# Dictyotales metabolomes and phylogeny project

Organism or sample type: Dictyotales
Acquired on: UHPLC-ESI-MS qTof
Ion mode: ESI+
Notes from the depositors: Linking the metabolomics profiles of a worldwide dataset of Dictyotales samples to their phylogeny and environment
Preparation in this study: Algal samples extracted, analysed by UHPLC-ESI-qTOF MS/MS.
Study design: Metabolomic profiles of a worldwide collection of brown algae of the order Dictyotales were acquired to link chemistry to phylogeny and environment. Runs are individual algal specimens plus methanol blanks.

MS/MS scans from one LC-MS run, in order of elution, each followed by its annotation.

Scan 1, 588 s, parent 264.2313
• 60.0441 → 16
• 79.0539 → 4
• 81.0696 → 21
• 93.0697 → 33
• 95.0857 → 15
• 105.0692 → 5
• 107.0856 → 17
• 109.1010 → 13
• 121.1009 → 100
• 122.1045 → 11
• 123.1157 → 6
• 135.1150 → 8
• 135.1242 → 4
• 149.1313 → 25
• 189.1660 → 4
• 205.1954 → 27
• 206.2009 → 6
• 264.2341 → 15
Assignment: Ion formula C17H30NO+; adduct and structure open. Likely class: Prenol lipids.
Ranked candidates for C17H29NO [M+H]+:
- CC(=O)NC1(C)CCC(C(C)=CC=CC(C)C)CC1 16%
- CC(=O)NC(C)(CCC=C(C)C)C1CC=C(C)CC1 (in silico) 6%
- CC(=O)NC12CCCC(C)(CCC3C1CC3(C)C)C2 4%
- none of these 74%

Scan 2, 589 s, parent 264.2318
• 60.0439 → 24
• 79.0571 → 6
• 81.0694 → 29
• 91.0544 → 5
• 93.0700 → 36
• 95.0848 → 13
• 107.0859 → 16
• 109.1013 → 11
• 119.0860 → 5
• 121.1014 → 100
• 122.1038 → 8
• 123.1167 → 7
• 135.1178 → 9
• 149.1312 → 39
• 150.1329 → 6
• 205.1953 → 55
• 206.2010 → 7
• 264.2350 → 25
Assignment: Assigned ions: 205.1953 C15H25+, 121.1014 C9H13+, 93.0700 C7H9+. Ion formula C17H30NO+; adduct and structure open. Likely class: Prenol lipids.
Ranked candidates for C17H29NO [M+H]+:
- CC(=O)NC1(C)CCC(C(C)=CC=CC(C)C)CC1 16%
- CC(=O)NC(C)(CCC=C(C)C)C1CC=C(C)CC1 (in silico) 6%
- CC(=O)NC12CCCC(C)(CCC3C1CC3(C)C)C2 4%
- none of these 74%

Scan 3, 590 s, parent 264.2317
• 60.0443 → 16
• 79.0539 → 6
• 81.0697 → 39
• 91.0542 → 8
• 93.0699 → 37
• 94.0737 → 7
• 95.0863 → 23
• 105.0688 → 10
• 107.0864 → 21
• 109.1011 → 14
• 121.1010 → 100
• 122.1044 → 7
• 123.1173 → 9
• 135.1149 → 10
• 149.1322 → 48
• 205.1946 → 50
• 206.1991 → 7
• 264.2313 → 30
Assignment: Peaks explained: 205.1946 C15H25+, 149.1322 C11H17+, 121.1010 C9H13+. Ion formula C17H30NO+; adduct and structure open. Likely class: Prenol lipids.
Ranked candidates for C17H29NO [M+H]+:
- CC(=O)NC1(C)CCC(C(C)=CC=CC(C)C)CC1 16%
- CC(=O)NC(C)(CCC=C(C)C)C1CC=C(C)CC1 (in silico) 6%
- CC(=O)NC12CCCC(C)(CCC3C1CC3(C)C)C2 4%
- none of these 74%

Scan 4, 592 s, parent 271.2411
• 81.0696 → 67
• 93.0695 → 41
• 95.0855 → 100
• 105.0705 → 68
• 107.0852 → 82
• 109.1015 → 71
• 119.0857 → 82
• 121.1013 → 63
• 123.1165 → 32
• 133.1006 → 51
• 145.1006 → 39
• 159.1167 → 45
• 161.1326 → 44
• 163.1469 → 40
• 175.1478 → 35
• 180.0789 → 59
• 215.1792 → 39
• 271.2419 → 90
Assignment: Ion formula C20H31+; adduct and structure open.

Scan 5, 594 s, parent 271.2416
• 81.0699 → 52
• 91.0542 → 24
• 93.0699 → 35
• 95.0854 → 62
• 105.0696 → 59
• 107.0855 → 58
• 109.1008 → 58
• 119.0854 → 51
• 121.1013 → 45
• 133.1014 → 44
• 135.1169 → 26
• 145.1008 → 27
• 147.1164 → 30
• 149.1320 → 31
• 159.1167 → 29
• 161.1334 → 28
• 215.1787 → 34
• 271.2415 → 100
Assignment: Ion formula C20H31+; adduct and structure open.

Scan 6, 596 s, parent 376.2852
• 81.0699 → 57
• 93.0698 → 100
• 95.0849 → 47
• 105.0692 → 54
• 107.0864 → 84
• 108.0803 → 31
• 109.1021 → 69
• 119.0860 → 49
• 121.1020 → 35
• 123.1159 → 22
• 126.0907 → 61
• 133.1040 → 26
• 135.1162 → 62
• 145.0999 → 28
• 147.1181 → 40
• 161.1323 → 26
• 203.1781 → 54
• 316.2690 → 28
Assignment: Likely formula C23H37NO3 ([M+H]+, ion C23H38NO3+).
Ranked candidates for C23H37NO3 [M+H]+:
- CC(=O)OC1CCC2(C)C(CCC3(C)C2CCC2C(=NO)CCC23C)C1C 10%
- CCOC(=O)C1(C)CCCC2(C)C3CCC4(C)CC3(CCC12)CC4=NOC 5%
- none of these 85%

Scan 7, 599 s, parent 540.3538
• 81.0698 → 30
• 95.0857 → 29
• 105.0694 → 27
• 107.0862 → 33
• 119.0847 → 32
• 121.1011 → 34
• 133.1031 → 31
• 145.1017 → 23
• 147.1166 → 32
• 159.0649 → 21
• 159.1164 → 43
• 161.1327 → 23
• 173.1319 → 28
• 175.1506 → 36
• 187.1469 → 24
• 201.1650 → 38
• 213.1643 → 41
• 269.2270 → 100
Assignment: Fragment formulas: 269.2270 C20H29+, 213.1643 C16H21+, 159.1164 C12H15+. Likely formula C29H46O8 ([M+NH4]+, ion C29H50NO8+). Likely class: Prenol lipids.

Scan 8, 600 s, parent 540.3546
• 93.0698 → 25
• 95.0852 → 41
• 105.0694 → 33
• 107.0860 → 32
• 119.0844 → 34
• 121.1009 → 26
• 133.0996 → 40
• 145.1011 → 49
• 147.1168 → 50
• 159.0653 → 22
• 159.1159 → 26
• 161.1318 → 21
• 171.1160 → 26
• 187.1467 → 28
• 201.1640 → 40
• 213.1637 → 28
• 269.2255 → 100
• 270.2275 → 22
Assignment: Fragments: 269.2255 C20H29+, 147.1168 C11H15+, 145.1011 C11H13+, 95.0852 C7H11+. Likely formula C29H46O8 ([M+NH4]+, ion C29H50NO8+). Likely class: Prenol lipids.

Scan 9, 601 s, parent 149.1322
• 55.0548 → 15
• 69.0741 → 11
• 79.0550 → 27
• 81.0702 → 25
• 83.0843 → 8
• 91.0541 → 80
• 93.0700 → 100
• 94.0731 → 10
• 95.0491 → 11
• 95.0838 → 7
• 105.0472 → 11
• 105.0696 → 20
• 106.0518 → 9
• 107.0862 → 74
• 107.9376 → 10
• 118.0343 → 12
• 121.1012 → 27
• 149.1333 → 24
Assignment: Main product ions: 107.0862 C8H11+, 93.0700 C7H9+, 91.0541 C7H7+. Ion formula C11H17+; adduct and structure open.

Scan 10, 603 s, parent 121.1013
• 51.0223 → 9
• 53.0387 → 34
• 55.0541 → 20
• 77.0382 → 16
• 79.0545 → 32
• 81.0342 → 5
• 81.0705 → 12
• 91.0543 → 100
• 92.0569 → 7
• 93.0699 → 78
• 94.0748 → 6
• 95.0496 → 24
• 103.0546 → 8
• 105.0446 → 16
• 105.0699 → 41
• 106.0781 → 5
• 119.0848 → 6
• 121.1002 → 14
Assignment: Ion formula C9H13+; adduct and structure open. Likely class: Benzene and substituted derivatives.

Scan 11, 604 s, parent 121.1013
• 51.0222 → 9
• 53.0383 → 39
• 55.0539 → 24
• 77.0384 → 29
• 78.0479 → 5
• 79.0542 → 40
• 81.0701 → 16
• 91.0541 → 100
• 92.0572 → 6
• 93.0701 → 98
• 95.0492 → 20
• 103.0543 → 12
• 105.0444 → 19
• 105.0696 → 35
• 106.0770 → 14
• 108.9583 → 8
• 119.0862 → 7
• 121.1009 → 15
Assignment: Ion formula C9H13+; adduct and structure open. Likely class: Benzene and substituted derivatives.

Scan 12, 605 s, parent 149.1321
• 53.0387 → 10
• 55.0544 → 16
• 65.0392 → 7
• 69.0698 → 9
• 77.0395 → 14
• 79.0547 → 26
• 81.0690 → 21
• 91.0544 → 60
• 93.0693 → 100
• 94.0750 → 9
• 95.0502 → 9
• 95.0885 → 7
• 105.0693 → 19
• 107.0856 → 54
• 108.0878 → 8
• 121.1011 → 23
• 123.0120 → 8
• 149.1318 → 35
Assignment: Ion formula C11H17+; adduct and structure open.

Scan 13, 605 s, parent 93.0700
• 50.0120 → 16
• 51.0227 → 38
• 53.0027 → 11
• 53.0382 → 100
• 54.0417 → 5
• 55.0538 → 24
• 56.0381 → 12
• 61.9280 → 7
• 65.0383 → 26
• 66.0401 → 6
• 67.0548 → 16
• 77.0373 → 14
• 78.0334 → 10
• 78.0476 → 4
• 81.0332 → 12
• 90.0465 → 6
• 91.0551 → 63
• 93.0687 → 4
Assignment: Ion formula C7H9+; adduct and structure open.

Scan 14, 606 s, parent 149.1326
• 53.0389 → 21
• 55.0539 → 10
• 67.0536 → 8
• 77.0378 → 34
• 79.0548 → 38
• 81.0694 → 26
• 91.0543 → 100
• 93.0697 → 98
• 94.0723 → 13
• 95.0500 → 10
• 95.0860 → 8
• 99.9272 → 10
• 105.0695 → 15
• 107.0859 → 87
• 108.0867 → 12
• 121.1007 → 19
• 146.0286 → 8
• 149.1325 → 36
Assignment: Ion formula C11H17+; adduct and structure open.

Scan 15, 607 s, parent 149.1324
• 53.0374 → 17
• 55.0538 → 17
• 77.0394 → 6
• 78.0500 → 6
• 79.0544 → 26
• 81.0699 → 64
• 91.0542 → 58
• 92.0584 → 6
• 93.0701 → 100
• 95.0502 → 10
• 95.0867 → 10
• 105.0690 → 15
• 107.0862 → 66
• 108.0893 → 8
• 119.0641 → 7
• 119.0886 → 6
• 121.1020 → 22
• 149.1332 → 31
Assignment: Ion formula C11H17+; adduct and structure open.

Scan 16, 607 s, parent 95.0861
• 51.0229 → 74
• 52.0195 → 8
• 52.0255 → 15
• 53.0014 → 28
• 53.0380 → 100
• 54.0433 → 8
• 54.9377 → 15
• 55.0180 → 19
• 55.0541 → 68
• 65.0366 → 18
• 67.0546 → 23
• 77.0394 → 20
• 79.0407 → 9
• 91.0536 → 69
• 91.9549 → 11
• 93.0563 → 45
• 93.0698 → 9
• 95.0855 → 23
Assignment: Ion formula C7H11+; adduct and structure open.

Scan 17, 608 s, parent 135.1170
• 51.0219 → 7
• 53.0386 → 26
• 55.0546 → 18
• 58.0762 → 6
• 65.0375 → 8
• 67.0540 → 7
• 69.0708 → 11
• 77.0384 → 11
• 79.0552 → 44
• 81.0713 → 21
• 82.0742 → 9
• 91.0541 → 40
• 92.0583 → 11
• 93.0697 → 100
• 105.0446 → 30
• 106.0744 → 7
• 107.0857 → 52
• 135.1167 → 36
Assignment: Fragments: 107.0857 C8H11+, 93.0697 C7H9+, 91.0541 C7H7+, 79.0552 C6H7+. Ion formula C10H15+; adduct and structure open.

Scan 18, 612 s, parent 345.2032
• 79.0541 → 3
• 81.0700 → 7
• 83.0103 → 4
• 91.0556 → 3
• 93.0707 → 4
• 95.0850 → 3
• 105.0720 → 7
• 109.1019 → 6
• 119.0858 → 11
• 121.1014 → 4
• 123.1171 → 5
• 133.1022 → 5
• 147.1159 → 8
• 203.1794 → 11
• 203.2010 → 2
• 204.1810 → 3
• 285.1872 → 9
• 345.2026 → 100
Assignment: Likely formula C19H30O4 ([M+Na]+, ion C19H30NaO4+).

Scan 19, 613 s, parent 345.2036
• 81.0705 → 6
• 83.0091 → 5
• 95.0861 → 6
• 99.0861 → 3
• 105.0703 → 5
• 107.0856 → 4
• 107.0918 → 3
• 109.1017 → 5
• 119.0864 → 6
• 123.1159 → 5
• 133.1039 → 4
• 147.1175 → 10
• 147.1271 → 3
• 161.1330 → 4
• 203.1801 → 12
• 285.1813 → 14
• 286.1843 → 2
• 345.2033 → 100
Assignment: Main product ions: 285.1813 C17H26NaO2+, 203.1801 C15H23+. Likely formula C19H30O4 ([M+Na]+, ion C19H30NaO4+).

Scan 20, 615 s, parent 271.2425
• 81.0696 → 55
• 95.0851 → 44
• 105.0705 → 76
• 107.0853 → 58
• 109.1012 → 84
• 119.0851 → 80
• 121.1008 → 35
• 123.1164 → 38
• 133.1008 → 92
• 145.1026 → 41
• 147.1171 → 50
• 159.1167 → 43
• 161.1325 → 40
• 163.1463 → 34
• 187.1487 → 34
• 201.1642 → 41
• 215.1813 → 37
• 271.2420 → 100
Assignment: Ion formula C20H31+; adduct and structure open.

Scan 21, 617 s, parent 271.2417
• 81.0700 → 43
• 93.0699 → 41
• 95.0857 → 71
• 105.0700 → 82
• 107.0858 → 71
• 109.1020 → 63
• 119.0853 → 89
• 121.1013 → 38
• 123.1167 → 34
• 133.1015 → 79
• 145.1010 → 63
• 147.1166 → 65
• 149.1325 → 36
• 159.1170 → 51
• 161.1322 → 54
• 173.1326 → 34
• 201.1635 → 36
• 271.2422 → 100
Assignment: Ion formula C20H31+; adduct and structure open.

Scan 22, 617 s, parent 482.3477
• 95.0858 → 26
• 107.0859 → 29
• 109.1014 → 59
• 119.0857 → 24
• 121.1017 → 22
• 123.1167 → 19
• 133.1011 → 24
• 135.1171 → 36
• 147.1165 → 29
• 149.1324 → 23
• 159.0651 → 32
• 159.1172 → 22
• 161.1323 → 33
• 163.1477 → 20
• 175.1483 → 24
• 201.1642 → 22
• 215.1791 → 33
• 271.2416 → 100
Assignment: Fragment formulas: 271.2416 C20H31+, 215.1791 C16H23+, 161.1323 C12H17+, 159.0651 C7H11O4+, 135.1171 C10H15+, 109.1014 C8H13+. Likely formula C27H44O6 ([M+NH4]+, ion C27H48NO6+). Likely class: Prenol lipids.

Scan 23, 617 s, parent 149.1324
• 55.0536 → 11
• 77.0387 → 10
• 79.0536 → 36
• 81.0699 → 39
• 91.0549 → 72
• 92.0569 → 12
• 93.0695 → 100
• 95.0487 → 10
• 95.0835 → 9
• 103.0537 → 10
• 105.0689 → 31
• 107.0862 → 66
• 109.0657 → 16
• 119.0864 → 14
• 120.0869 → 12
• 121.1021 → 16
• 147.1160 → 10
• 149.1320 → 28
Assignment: Fragments: 93.0695 C7H9+, 91.0549 C7H7+. Ion formula C11H17+; adduct and structure open.

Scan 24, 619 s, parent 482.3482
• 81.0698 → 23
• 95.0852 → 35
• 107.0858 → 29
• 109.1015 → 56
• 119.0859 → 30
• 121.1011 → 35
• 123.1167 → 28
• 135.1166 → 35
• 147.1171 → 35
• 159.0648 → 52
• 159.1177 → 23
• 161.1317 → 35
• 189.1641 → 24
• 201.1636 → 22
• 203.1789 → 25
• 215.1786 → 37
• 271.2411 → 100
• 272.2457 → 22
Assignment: Fragment formulas: 271.2411 C20H31+, 159.0648 C7H11O4+, 109.1015 C8H13+. Likely formula C27H44O6 ([M+NH4]+, ion C27H48NO6+). Likely class: Prenol lipids.

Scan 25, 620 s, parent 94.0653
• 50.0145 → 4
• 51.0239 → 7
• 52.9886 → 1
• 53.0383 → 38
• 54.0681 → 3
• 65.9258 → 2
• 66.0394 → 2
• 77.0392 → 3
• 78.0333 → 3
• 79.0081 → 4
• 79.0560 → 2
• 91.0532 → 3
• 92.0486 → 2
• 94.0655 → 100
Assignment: Ion formula C6H8N+; adduct and structure open.

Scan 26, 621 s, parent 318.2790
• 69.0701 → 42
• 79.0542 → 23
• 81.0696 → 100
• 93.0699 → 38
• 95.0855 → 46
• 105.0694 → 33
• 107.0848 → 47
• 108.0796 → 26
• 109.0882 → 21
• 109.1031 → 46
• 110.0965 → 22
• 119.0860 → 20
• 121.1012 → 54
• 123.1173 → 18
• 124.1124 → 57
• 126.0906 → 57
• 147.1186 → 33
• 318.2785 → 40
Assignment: Assigned ions: 124.1124 C8H14N+, 81.0696 C6H9+. Ion formula C21H36NO+; adduct and structure open.

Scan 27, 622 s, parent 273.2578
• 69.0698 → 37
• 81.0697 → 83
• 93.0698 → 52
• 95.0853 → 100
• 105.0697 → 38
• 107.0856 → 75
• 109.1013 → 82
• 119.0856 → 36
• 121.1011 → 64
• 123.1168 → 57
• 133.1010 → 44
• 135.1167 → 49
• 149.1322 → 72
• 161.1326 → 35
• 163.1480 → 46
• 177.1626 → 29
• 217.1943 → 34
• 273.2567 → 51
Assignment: Fragment formulas: 149.1322 C11H17+, 121.1011 C9H13+, 109.1013 C8H13+, 107.0856 C8H11+, 95.0853 C7H11+, 81.0697 C6H9+. Ion formula C20H33+; adduct and structure open.

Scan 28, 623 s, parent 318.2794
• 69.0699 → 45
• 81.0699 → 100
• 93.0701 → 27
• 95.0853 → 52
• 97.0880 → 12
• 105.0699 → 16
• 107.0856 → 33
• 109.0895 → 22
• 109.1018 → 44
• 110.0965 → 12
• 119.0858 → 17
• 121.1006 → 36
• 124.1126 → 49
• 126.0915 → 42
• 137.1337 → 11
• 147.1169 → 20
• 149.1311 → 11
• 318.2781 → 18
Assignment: Ion formula C21H36NO+; adduct and structure open.

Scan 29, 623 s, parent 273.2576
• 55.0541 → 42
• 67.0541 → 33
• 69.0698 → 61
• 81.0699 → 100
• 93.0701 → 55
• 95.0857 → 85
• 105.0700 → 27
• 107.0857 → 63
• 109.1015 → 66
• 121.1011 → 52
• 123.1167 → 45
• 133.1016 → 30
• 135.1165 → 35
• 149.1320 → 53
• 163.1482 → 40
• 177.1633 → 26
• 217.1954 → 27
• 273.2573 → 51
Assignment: Fragments: 95.0857 C7H11+, 81.0699 C6H9+. Ion formula C20H33+; adduct and structure open.
